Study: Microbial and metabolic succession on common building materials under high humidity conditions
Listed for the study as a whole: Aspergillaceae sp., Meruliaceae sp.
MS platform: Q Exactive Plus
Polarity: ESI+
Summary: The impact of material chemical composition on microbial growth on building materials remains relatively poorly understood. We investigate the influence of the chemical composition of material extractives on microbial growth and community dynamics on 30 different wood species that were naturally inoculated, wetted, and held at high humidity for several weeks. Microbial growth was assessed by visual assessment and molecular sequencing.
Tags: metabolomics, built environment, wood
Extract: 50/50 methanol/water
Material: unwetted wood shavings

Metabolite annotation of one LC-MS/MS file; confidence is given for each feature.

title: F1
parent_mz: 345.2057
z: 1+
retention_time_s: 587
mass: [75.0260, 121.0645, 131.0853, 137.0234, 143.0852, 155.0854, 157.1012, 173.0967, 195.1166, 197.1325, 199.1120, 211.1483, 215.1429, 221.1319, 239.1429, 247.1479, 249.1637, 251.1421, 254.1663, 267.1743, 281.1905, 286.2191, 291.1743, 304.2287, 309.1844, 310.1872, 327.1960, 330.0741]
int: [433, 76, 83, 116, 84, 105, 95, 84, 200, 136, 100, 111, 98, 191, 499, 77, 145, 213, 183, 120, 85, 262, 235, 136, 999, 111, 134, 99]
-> The ion is C21H29O4+.
Possible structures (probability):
  CC(=O)C1(O)CCC2C3=CC=C4CC(=O)CCC4(C)C3C(O)CC21C as [M+H]+: 18%
  Hydrocortisone, CC12CCC(=O)C=C1CCC1C2C(O)CC2(C)C1CCC2(O)C(=O)CO as [M+H-H2O]+: 7%
  Stizophyllin, CC(=O)C1=CCC2C3=CCC4=CC(O)C(O)CC4(C)C3CC(O)C12C as [M+H]+: 5%
  none of these: 70%

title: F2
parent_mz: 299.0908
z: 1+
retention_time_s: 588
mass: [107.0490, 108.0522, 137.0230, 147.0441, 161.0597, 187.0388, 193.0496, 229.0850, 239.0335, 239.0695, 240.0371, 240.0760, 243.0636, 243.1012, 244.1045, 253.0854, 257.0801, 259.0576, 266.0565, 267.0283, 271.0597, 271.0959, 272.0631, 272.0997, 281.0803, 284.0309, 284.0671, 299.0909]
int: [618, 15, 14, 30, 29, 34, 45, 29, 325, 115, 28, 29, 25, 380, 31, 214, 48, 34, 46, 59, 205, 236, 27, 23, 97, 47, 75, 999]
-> The ion is C17H15O5+.
Possible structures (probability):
  O=C1C=C(c2ccc(O)cc2O)C(Cc2ccc(O)cc2)O1 as [M+H]+: 19%
  COc1cc(O)c2c(c1)OCC(O)(Cc1ccc(O)cc1)C2=O as [M+H-H2O]+: 4%
  COc1cc(O)cc2c1C(=O)C(O)(Cc1ccc(O)cc1)CO2 as [M+H-H2O]+ (in silico): 3%
  none of these: 74%

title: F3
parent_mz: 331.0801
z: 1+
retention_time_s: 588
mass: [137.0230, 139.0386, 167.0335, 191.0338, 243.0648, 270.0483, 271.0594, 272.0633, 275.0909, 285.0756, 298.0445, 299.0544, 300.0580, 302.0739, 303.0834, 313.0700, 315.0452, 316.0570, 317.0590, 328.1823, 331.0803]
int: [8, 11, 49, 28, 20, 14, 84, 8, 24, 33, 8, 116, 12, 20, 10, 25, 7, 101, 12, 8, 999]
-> The ion is C17H15O7+.
